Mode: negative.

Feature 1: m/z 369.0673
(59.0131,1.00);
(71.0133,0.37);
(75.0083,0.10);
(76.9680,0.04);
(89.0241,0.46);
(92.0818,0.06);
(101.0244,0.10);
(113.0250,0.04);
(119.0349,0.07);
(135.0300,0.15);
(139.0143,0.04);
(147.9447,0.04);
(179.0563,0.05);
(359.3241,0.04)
Ion C12H17O13-, likely [M-H]- of C12H18O13; structure open. Confidence 0.99. Eluted at 0.9 min. Collision energy 40.
Peaks:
179.0563 C6H11O6-
135.0300 C4H7O5-
119.0349 C4H7O4-
113.0250 C5H5O3-
101.0244 C4H5O3-
89.0241 C3H5O3-
75.0083 C2H3O3-
71.0133 C3H3O2-
59.0131 C2H3O2-

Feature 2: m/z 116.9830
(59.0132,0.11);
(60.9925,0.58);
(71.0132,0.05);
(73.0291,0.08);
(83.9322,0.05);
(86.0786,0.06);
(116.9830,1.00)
Ion C3HO5-, likely [M-H]- of C3H2O5; structure open. Confidence 0.98. Eluted at 0.8 min. Collision energy 40.
Ranked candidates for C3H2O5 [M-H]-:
O=C1OC(=O)C(O)O1 (in silico), p=15%
carboxy 2-oxoacetate, O=CC(=O)OC(=O)O, p=12%
not listed, p=73%
Peaks:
116.9830 C3HO5- (precursor)
60.9925 CHO3-

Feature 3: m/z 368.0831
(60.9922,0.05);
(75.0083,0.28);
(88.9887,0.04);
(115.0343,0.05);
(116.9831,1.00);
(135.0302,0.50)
Best formula C12H19NO12 as [M-H]-; not identified further. Eluted at 1.0 min. Collision energy 40.
Peaks:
135.0302 C4H7O5-
116.9831 C3HO5-
88.9887 C2HO4-
75.0083 C2H3O3-
60.9922 CHO3-

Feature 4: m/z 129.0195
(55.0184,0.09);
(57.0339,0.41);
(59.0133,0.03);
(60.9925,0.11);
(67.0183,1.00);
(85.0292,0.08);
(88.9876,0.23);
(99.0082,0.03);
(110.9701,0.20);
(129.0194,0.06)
Ion C5H5O4-, likely [M-H]- of C5H6O4; structure open. Confidence 0.93. Eluted at 0.8 min. Collision energy 40.
Peaks:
129.0194 C5H5O4- (precursor)
88.9876 C2HO4-
85.0292 C4H5O2-
67.0183 C4H3O-
60.9925 CHO3-
57.0339 C3H5O-
55.0184 C3H3O-

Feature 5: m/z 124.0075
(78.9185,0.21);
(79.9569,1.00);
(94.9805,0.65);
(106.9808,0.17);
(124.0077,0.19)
Best structure, with high confidence: Taurine, NCCS(=O)(=O)O (C2H7NO3S, [M-H]-). Class: Organic sulfonic acids and derivatives. Confidence 0.92. Eluted at 0.8 min. Collision energy 40.
Ranked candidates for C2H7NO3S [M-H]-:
Taurine, NCCS(=O)(=O)O, p=92%
not listed, p=8%
Peaks:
124.0077 C2H6NO3S- (precursor)
106.9808 C2H3O3S-
94.9805 CH3O3S-

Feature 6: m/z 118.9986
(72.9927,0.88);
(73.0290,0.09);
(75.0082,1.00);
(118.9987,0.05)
Ion formula C3H3O5-; adduct and structure open. Confidence 1.00. Eluted at 1.1 min. Collision energy 40.
Peaks:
118.9987 C3H3O5- (precursor)
75.0082 C2H3O3-
72.9927 C2HO3-

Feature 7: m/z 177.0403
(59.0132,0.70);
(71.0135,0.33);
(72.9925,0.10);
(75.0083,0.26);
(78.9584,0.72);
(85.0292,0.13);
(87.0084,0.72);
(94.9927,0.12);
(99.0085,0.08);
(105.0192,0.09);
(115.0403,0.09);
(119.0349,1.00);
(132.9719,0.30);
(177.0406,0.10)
Ion formula C6H9O6-; adduct and structure open. Confidence 1.00. Eluted at 1.0 min. Collision energy 40.
Peaks:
177.0406 C6H9O6- (precursor)
119.0349 C4H7O4-
115.0403 C5H7O3-
105.0192 C3H5O4-
99.0085 C4H3O3-
87.0084 C3H3O3-
85.0292 C4H5O2-
75.0083 C2H3O3-
72.9925 C2HO3-
71.0135 C3H3O2-
59.0132 C2H3O2-

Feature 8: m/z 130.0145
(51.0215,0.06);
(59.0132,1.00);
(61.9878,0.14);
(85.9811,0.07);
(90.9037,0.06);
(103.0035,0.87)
Ion formula C4H4NO4-; adduct and structure open. Confidence 0.98. Eluted at 0.3 min. Collision energy 40.
Peaks:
103.0035 C3H3O4-
59.0132 C2H3O2-

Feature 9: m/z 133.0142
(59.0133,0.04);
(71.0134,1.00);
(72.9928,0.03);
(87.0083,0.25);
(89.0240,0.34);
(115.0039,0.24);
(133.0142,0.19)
Ion formula C4H5O5-; adduct and structure open. Confidence 1.00. Eluted at 1.2 min. Collision energy 40.
Peaks:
133.0142 C4H5O5- (precursor)
115.0039 C4H3O4-
89.0240 C3H5O3-
87.0083 C3H3O3-
71.0134 C3H3O2-

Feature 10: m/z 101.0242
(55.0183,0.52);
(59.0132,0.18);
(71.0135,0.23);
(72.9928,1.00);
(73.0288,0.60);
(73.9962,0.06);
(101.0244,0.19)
Ion formula C4H5O3-; adduct and structure open. Confidence 0.97. Eluted at 0.7 min. Collision energy 40.
Peaks:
101.0244 C4H5O3- (precursor)
73.0288 C3H5O2-
72.9928 C2HO3-
71.0135 C3H3O2-
59.0132 C2H3O2-
55.0183 C3H3O-

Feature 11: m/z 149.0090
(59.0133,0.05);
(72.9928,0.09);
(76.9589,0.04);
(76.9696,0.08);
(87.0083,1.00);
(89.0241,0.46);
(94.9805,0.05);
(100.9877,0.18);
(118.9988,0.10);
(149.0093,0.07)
Ion formula C4H5O6-; adduct and structure open. Confidence 1.00. Eluted at 1.2 min. Collision energy 40.
Peaks:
149.0093 C4H5O6- (precursor)
118.9988 C3H3O5-
100.9877 C3HO4-
87.0083 C3H3O3-
72.9928 C2HO3-
59.0133 C2H3O2-

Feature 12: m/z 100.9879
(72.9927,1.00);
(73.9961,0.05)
Ion C3HO4-, likely [M-H]- of C3H2O4; structure open. Confidence 0.93. Eluted at 0.5 min. Collision energy 40.
Ranked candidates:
4-hydroxyoxetane-2,3-dione, O=C1OC(O)C1=O as [M-H]-, p=13%
2,3-Dioxopropanoic acid, O=CC(=O)C(=O)O as [M-H]-, p=9%
2,5,6-trioxatricyclo[2.1.1.01,4]hexan-3-ol, OC1OC23OC12O3 as [M-H]-, p=6%
formyl 2-oxoacetate, O=COC(=O)C=O as [M-H]-, p=4%
Tartronic acid, O=C(O)C(O)C(=O)O as [M-H-H2O]-, p=3%
not listed, p=65%
Peaks:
72.9927 C2HO3-

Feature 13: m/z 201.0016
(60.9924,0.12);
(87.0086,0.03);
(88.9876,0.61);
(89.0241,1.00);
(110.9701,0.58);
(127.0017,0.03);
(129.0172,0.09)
Ion formula C5H6NaO7-; adduct and structure open. This ion alone may not settle the call. Confidence 0.98. Eluted at 1.3 min. Collision energy 40.
Peaks:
129.0172 C3H6NaO4-
110.9701 C2NaO4-
89.0241 C3H5O3-
88.9876 C2HO4-
60.9924 CHO3-

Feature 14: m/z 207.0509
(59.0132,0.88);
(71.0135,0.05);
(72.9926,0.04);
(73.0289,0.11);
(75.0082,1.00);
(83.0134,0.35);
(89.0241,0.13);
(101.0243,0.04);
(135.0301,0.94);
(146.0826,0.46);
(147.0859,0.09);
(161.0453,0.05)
Ion formula C7H11O7-; adduct and structure open. Confidence 0.99. Eluted at 1.0 min. Collision energy 40.
Peaks:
161.0453 C6H9O5-
135.0301 C4H7O5-
101.0243 C4H5O3-
89.0241 C3H5O3-
83.0134 C4H3O2-
75.0082 C2H3O3-
73.0289 C3H5O2-
72.9926 C2HO3-
71.0135 C3H3O2-
59.0132 C2H3O2-

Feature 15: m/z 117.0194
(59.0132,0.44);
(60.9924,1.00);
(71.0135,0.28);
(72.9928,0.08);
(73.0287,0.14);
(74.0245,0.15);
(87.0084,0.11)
Ion formula C4H5O4-; adduct and structure open. Confidence 1.00. Eluted at 0.8 min. Collision energy 40.
Peaks:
87.0084 C3H3O3-
73.0287 C3H5O2-
72.9928 C2HO3-
71.0135 C3H3O2-
60.9924 CHO3-
59.0132 C2H3O2-

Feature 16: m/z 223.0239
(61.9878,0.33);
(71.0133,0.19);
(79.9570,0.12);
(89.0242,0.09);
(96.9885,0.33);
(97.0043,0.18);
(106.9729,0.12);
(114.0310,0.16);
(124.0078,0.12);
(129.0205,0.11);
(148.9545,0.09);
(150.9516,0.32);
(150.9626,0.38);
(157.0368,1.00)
Ion formula C5H8ClN4O4-; adduct and structure open. This ion alone may not settle the call. Confidence 0.98. Eluted at 0.9 min. Collision energy 40.
Peaks:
157.0368 C4H5N4O3-
114.0310 C3H4N3O2-
97.0043 C3HN2O2-
89.0242 C3H5O3-
71.0133 C3H3O2-

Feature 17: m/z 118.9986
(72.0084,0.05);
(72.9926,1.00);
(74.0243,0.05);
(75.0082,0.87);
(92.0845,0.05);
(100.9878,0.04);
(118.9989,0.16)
Ion formula C3H3O5-; adduct and structure open. Confidence 1.00. Eluted at 0.4 min. Collision energy 40.
Peaks:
118.9989 C3H3O5- (precursor)
100.9878 C3HO4-
75.0082 C2H3O3-
72.9926 C2HO3-

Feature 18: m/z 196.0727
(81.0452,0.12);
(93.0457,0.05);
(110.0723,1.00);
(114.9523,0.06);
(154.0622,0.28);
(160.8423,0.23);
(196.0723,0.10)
N-Acetylhistidine, C8H11N3O3, [M-H]-, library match (level 2). SMILES C(Cc1cnc[nH]1)(NC(C)=O)C(=O)O. (Organic acids and derivatives > Carboxylic acids and derivatives). Eluted at 1.1 min. Collision energy 40.
Peaks:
196.0723 C8H10N3O3- (precursor)
154.0622 C6H8N3O2-
110.0723 C5H8N3-
93.0457 C5H5N2-
81.0452 C4H5N2-

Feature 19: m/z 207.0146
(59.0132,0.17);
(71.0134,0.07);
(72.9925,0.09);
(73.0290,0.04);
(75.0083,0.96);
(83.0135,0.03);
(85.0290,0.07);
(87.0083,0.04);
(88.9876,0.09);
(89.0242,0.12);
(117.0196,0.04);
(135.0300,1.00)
Ion C6H7O8-, likely [M-H]- of C6H8O8; structure open. Confidence 0.99. Eluted at 0.8 min. Collision energy 40.
Ranked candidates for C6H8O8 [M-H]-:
3,4-dihydroxy-2-oxalooxybutanoic acid, O=C(O)C(=O)OC(C(=O)O)C(O)CO, p=37%
2,3-dihydroxy-4-oxalooxybutanoic acid, O=C(O)C(=O)OCC(O)C(O)C(=O)O (in silico), p=7%
2,4-dihydroxy-3-oxalooxybutanoic acid, O=C(O)C(=O)OC(CO)C(O)C(=O)O (in silico), p=3%
not listed, p=53%
Peaks:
135.0300 C4H7O5-
89.0242 C3H5O3-
88.9876 C2HO4-
87.0083 C3H3O3-
85.0290 C4H5O2-
75.0083 C2H3O3-
72.9925 C2HO3-
71.0134 C3H3O2-
59.0132 C2H3O2-

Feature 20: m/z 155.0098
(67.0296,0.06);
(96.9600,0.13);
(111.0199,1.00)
Ion C5H3N2O4-, likely [M-H]- of C5H4N2O4; structure open. Confidence 0.98. Eluted at 1.2 min. Collision energy 40.
Ranked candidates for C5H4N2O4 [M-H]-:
Orotic acid, O=C(O)c1cc(O)nc(O)n1, p=33%
not listed, p=67%
Peaks:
111.0199 C4H3N2O2-
67.0296 C3H3N2-

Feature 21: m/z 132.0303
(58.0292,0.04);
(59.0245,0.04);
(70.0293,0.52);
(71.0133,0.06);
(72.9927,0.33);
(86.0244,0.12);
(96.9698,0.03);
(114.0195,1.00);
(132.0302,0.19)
Ion formula C4H6NO4-; adduct and structure open. Confidence 1.00. Eluted at 0.8 min. Collision energy 40.
Peaks:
132.0302 C4H6NO4- (precursor)
114.0195 C4H4NO3-
86.0244 C3H4NO2-
72.9927 C2HO3-
71.0133 C3H3O2-
70.0293 C3H4NO-

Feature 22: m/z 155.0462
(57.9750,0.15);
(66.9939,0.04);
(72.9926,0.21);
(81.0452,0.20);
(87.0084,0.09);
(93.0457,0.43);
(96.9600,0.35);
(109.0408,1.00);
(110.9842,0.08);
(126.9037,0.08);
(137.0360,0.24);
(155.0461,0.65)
Ion formula C6H7N2O3-; adduct and structure open. Class: Azoles. Confidence 1.00. Eluted at 1.0 min. Collision energy 40.
Peaks:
155.0461 C6H7N2O3- (precursor)
137.0360 C6H5N2O2-
109.0408 C5H5N2O-
93.0457 C5H5N2-
87.0084 C3H3O3-
81.0452 C4H5N2-
72.9926 C2HO3-

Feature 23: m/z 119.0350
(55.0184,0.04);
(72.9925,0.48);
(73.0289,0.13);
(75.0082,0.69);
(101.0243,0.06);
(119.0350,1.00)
Ion formula C4H7O4-; adduct and structure open. Class: Organooxygen compounds. Confidence 1.00. Eluted at 1.0 min. Collision energy 40.
Peaks:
119.0350 C4H7O4- (precursor)
101.0243 C4H5O3-
75.0082 C2H3O3-
73.0289 C3H5O2-
72.9925 C2HO3-
55.0184 C3H3O-

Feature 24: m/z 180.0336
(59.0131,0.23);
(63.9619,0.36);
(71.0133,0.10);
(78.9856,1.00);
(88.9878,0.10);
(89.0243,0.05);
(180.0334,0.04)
Ion C5H10NO4S-, likely [M-H]- of C5H11NO4S; structure open. Confidence 0.98. Eluted at 0.9 min. Collision energy 40.
Ranked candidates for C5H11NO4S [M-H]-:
methionine sulfone, CS(=O)(=O)CCC(N)C(=O)O, p=29%
not listed, p=71%
Peaks:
180.0334 C5H10NO4S- (precursor)
89.0243 C3H5O3-
88.9878 C2HO4-
78.9856 CH3O2S-
71.0133 C3H3O2-
59.0131 C2H3O2-

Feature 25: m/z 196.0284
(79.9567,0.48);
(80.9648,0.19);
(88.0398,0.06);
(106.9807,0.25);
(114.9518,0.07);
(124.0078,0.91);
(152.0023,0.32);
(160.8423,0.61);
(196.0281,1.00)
Ion C5H10NO5S-, likely [M-H]- of C5H11NO5S; structure open. Class: Organic sulfonic acids and derivatives. Confidence 0.96. Eluted at 1.0 min. Collision energy 40.
Ranked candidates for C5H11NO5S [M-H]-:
2-(2-hydroxypropanoylamino)ethanesulfonic acid, CC(O)C(=O)NCCS(=O)(=O)O (in silico), p=23%
not listed, p=77%
Peaks:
196.0281 C5H10NO5S- (precursor)
152.0023 C3H6NO4S-
124.0078 C2H6NO3S-
106.9807 C2H3O3S-
88.0398 C3H6NO2-
80.9648 HO3S-

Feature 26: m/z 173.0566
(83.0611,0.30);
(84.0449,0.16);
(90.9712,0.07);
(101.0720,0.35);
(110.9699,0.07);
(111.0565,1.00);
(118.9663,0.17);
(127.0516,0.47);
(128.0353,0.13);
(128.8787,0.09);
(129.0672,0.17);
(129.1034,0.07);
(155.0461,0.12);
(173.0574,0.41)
Ion formula C6H9N2O4-; adduct and structure open. Class: Carboxylic acids and derivatives. Confidence 1.00. Eluted at 1.1 min. Collision energy 40.
Peaks:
173.0574 C6H9N2O4- (precursor)
155.0461 C6H7N2O3-
129.0672 C5H9N2O2-
128.0353 C5H6NO3-
127.0516 C5H7N2O2-
111.0565 C5H7N2O-
101.0720 C4H9N2O-
84.0449 C4H6NO-
83.0611 C4H7N2-

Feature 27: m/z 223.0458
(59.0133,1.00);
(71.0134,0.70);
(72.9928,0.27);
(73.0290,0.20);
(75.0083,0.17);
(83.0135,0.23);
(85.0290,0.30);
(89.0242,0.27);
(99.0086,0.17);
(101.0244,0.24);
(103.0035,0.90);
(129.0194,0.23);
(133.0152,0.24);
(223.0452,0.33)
Ion formula C7H11O8-; adduct and structure open. Confidence 1.00. Eluted at 0.8 min. Collision energy 40.
Peaks:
223.0452 C7H11O8- (precursor)
133.0152 C4H5O5-
129.0194 C5H5O4-
103.0035 C3H3O4-
101.0244 C4H5O3-
99.0086 C4H3O3-
89.0242 C3H5O3-
85.0290 C4H5O2-
83.0135 C4H3O2-
75.0083 C2H3O3-
73.0290 C3H5O2-
72.9928 C2HO3-
71.0134 C3H3O2-
59.0133 C2H3O2-

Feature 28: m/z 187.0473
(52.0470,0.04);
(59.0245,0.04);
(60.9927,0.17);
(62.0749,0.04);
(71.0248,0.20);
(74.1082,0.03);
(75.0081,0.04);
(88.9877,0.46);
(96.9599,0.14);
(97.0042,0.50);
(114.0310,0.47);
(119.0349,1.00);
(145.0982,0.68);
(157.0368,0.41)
Ion C5H7N4O4-, likely [M-H]- of C5H8N4O4; structure open. Confidence 0.99. Eluted at 0.9 min. Collision energy 40.
Ranked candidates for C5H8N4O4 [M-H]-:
1-(2,5-dioxoimidazolidin-4-yl)-3-(hydroxymethyl)urea, O=C(NCO)NC1NC(=O)NC1=O, p=35%
[3-(hydroxymethyl)-2,5-dioxoimidazolidin-4-yl]urea, NC(=O)NC1C(=O)NC(=O)N1CO, p=11%
not listed, p=54%
Peaks:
157.0368 C4H5N4O3-
114.0310 C3H4N3O2-
97.0042 C3HN2O2-
88.9877 C2HO4-
75.0081 C2H3O3-
71.0248 C2H3N2O-
60.9927 CHO3-

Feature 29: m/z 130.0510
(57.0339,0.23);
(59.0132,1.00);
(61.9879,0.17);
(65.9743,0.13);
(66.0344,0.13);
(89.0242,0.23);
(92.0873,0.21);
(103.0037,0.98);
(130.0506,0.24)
Ion formula C5H8NO3-; adduct and structure open. Confidence 0.99. Eluted at 1.2 min. Collision energy 40.
Peaks:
130.0506 C5H8NO3- (precursor)
89.0242 C3H5O3-
66.0344 C4H4N-
59.0132 C2H3O2-
57.0339 C3H5O-

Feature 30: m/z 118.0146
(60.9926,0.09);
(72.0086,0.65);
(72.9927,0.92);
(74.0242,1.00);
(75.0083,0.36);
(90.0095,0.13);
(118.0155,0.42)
Ion formula C3H4NO4-; adduct and structure open. Confidence 1.00. Eluted at 0.1 min. Collision energy 40.
Peaks:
118.0155 C3H4NO4- (precursor)
75.0083 C2H3O3-
74.0242 C2H4NO2-
72.9927 C2HO3-
72.0086 C2H2NO2-
60.9926 CHO3-

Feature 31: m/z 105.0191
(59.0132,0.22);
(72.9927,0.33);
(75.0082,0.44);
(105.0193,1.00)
Ion formula C3H5O4-; adduct and structure open. Confidence 1.00. Eluted at 0.9 min. Collision energy 40.
Peaks:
105.0193 C3H5O4- (precursor)
75.0082 C2H3O3-
72.9927 C2HO3-
59.0132 C2H3O2-

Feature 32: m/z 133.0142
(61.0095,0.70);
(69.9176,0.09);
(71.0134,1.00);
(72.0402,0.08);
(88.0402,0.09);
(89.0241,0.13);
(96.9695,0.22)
Ion formula C4H5O5-; adduct and structure open. Confidence 1.00. Eluted at 0.4 min. Collision energy 40.
Peaks:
89.0241 C3H5O3-
71.0134 C3H3O2-

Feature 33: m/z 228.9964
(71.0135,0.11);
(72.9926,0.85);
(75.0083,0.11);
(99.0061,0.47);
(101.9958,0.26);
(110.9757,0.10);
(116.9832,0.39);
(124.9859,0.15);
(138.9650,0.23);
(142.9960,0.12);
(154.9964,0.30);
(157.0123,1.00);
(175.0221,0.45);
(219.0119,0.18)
Ion C6H6NaO8-, likely [M+Na-2H]- of C6H8O8; structure open. This ion alone may not settle the call. Confidence 0.93. Eluted at 0.8 min. Collision energy 40.
Peaks:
157.0123 C4H6NaO5-
154.9964 C4H4NaO5-
142.9960 C3H4NaO5-
138.9650 C3NaO5-
124.9859 C3H2NaO4-
116.9832 C3HO5-
99.0061 C2H4NaO3-
75.0083 C2H3O3-
72.9926 C2HO3-
71.0135 C3H3O2-

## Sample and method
Source: Canis lupus familiaris
Instrument: Thermo Q Exactive Orbitrap
Material: serum
Run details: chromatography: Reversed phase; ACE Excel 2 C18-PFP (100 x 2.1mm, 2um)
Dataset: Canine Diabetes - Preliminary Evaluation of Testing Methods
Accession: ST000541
